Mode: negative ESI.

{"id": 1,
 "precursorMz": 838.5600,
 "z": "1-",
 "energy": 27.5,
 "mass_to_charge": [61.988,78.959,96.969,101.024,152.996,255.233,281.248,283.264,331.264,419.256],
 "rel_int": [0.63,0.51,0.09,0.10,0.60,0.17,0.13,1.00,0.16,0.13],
 "annotation": ["","O3P-","H2O4P-","C4H5O3-","","","C18H33O2-","C18H35O2-","C22H35O2-","C21H40O6P-"]}
Interpretation: The ion is C46H81NO10P-. Class: Glycerophospholipids. (p = 0.99).

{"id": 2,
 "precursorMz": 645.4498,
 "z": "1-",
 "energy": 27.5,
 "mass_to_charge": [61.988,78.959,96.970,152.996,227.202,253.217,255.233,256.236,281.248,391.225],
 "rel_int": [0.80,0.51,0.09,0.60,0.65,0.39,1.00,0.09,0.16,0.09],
 "annotation": ["","O3P-","H2O4P-","","C14H27O2-","C16H29O2-","","","C18H33O2-","C19H36O6P-"]}
Interpretation: phosphatidic acid; PA 32:1; C35H67O8P; [M-H]-.

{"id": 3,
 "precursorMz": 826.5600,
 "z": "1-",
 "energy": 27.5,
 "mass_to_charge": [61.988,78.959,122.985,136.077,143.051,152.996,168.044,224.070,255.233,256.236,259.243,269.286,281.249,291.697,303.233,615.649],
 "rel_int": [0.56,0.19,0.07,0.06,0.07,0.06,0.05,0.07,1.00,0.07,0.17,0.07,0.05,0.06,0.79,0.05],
 "annotation": ["","O3P-","C2H4O4P-","C8H10NO-","C10H7O-","","C4H11NO4P-","C7H15NO5P-","","","C19H31-","C18H37O-","C18H33O2-","","C20H31O2-",""]}
Interpretation: The ion is C45H81NO10P-. Class: Glycerophospholipids. (p = 0.96).

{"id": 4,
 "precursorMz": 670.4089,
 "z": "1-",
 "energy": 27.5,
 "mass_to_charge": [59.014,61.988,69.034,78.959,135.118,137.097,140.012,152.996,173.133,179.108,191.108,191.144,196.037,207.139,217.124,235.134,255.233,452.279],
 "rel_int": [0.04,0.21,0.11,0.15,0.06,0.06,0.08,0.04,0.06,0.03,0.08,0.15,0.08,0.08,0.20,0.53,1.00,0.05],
 "annotation": ["C2H3O2-","","C4H5O-","O3P-","C10H15-","C9H13O-","C2H7NO4P-","","C13H17-","","C12H15O2-","C13H19O-","C5H11NO5P-","C13H19O2-","C14H17O2-","C14H19O3-","","C21H43NO7P-"]}
Interpretation: The ion is C35H61NO9P-. Class: Glycerophospholipids. (p = 0.91).

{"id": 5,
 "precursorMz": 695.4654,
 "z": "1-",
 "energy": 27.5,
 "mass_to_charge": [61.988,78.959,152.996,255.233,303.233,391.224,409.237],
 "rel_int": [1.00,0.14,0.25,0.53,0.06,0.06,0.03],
 "annotation": ["","O3P-","","","C20H31O2-","C19H36O6P-",""]}
Interpretation: Level 3: PA 16:0_20:4 | C39H69O8P | [M-H]-.

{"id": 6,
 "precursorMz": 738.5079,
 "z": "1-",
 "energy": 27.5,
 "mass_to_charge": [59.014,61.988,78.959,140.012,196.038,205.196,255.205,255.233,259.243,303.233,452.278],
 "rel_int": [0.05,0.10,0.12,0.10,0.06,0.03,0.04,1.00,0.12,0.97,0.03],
 "annotation": ["C2H3O2-","","O3P-","C2H7NO4P-","C5H11NO5P-","","","","C19H31-","C20H31O2-",""]}
Interpretation: Lipid: PE 16:0_20:4 (C41H74NO8P, [M-H]-).

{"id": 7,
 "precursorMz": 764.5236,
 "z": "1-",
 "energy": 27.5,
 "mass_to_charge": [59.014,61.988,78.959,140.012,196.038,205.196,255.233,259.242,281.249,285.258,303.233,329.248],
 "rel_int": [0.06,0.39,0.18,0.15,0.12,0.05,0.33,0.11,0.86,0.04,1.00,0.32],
 "annotation": ["C2H3O2-","","O3P-","C2H7NO4P-","C5H11NO5P-","C15H25-","","C19H31-","C18H33O2-","","C20H31O2-","C22H33O2-"]}
Interpretation: [M-H]- of PE 38:5, C43H76NO8P (rule-based lipid annotation).

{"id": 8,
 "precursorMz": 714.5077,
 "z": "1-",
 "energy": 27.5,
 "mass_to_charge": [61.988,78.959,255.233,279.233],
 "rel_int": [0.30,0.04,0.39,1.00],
 "annotation": ["","O3P-","","C18H31O2-"]}
Interpretation: phosphatidylethanolamine; PE 16:0_18:2; C39H74NO8P; [M-H]-.

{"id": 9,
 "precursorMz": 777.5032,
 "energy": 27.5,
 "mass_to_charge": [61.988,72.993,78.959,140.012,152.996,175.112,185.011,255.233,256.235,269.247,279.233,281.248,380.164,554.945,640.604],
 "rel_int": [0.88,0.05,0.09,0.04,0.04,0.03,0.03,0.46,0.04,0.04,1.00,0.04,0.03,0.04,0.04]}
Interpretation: No confident match or formula.

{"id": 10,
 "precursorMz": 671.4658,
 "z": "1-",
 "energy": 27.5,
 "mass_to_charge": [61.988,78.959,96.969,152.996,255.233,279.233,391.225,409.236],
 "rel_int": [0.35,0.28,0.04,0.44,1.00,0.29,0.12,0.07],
 "annotation": ["","O3P-","","","","C18H31O2-","C19H36O6P-","C19H38O7P-"]}
Interpretation: Head-group and chain ions give phosphatidic acid: PA 16:0_18:2, C37H69O8P, [M-H]-. Double-bond positions are not determined.

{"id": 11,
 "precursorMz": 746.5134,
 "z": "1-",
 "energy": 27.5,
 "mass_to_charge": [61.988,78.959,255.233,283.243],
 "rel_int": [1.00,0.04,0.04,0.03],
 "annotation": ["","O3P-","",""]}
Interpretation: The ion is best explained as C43H73NO7P-.

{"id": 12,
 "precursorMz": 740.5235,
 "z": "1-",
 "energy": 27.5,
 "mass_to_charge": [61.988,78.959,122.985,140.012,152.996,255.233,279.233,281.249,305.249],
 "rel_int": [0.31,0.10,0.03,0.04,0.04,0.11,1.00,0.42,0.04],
 "annotation": ["","O3P-","","","","","C18H31O2-","C18H33O2-",""]}
Interpretation: Lipid: PE 18:1_18:2 (C41H76NO8P, [M-H]-). Double-bond positions are not determined.

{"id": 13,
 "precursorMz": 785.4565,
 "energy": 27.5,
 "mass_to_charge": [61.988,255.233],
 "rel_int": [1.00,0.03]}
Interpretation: No annotation.

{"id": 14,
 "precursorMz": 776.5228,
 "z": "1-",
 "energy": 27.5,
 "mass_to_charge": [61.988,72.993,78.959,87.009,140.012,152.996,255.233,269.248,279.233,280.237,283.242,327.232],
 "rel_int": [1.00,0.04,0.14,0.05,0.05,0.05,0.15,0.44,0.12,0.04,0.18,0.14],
 "annotation": ["","","O3P-","C3H3O3-","C2H7NO4P-","","","C17H33O2-","C18H31O2-","","C21H31-","C22H31O2-"]}
Interpretation: Level 3: PE 17:0_22:6 | C44H76NO8P | [M-H]-.

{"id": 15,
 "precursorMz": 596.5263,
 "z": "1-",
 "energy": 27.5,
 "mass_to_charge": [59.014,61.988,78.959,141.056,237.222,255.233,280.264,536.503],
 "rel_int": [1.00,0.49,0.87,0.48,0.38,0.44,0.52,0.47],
 "annotation": ["C2H3O2-","","","C7H9O3-","C16H29O-","","C18H34NO-",""]}
Interpretation: The ion is C36H70NO5-. Class: Sphingolipids. This ion alone may not settle the call. (p = 0.93).

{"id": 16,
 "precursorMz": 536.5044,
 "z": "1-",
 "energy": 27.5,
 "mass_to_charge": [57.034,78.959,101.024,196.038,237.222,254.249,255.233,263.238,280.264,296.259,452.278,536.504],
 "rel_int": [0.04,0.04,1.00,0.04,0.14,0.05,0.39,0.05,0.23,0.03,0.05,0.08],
 "annotation": ["C3H5O-","","C4H5O3-","","C16H29O-","C16H32NO-","","C18H31O-","C18H34NO-","","","C34H66NO3- precursor"]}
Interpretation: The ion is C34H66NO3-. (p = 0.99).

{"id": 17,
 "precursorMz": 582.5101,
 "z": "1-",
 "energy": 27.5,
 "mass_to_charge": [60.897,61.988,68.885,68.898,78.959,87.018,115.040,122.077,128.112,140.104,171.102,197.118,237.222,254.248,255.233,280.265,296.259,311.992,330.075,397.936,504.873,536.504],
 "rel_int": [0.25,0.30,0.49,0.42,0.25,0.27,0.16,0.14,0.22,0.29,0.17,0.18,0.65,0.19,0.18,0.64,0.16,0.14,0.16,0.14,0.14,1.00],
 "annotation": ["","","","","","","C5H7O3-","","","","C9H15O3-","C11H17O3-","C16H29O-","C16H32NO-","","C18H34NO-","C18H34NO2-","","","","","C34H66NO3- (CH2O2 lost)"]}
Interpretation: The ion is C35H68NO5-. Class: Sphingolipids. (p = 0.99).

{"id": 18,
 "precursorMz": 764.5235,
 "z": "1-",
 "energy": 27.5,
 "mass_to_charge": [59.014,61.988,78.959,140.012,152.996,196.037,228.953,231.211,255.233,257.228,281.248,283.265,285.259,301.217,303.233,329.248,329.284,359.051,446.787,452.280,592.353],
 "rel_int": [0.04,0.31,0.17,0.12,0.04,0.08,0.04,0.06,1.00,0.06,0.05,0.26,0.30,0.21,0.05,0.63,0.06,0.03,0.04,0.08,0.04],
 "annotation": ["","","O3P-","C2H7NO4P-","","C5H11NO5P-","","C17H27-","","","C18H33O2-","C18H35O2-","C21H33-","C20H29O2-","C20H31O2-","C22H33O2-","","","","",""]}
Interpretation: Lipid: PE 16:0_22:5 (C43H76NO8P, [M-H]-).

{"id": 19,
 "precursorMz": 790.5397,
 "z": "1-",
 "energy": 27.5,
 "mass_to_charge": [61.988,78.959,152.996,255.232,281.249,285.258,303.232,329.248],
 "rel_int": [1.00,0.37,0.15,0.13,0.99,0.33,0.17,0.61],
 "annotation": ["","O3P-","","","C18H33O2-","C21H33-","C20H31O2-","C22H33O2-"]}
Interpretation: The ion is C45H77NO8P-. Class: Glycerophospholipids. (p = 1.00).

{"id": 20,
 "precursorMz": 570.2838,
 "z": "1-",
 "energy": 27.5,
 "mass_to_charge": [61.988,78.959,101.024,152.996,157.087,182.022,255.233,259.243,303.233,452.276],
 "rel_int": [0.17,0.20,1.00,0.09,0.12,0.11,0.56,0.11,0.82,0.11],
 "annotation": ["","O3P-","C4H5O3-","","C8H13O3-","C4H9NO5P-","","C19H31-","C20H31O2-",""]}
Interpretation: The ion is best explained as C28H45NO9P-.

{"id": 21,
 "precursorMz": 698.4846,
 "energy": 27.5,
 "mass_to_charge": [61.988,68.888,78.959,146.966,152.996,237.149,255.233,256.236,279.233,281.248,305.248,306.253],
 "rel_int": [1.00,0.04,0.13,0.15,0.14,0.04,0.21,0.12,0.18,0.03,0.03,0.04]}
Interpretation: Unassigned.

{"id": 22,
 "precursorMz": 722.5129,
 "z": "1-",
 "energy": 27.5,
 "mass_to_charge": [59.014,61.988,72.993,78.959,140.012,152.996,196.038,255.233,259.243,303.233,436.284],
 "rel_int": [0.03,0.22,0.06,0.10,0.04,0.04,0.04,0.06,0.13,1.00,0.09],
 "annotation": ["","","C2HO3-","O3P-","C2H7NO4P-","","","","C19H31-","C20H31O2-","C21H43NO6P-"]}
Interpretation: The ion is C41H73NO7P-. (p = 1.00).

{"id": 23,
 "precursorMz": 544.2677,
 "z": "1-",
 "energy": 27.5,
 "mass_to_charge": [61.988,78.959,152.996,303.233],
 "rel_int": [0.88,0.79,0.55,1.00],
 "annotation": ["","O3P-","","C20H31O2-"]}
Interpretation: The ion is C26H43NO9P-. Class: Glycerophospholipids. (p = 0.95).

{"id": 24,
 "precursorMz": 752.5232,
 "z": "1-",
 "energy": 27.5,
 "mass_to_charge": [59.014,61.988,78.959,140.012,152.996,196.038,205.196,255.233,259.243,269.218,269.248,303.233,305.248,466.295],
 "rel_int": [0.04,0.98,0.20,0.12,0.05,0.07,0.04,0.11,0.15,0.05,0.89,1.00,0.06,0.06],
 "annotation": ["C2H3O2-","","O3P-","C2H7NO4P-","","C5H11NO5P-","","","C19H31-","","C17H33O2-","C20H31O2-","C20H33O2-","C22H45NO7P-"]}
Interpretation: phosphatidylethanolamine; PE 17:0_20:4; C42H76NO8P; [M-H]-.

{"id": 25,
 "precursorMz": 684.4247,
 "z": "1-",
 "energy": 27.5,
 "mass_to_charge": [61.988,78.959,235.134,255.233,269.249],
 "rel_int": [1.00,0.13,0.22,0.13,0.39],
 "annotation": ["","O3P-","C14H19O3-","","C17H33O2-"]}
Interpretation: Level 4: C36H63NO9P-.
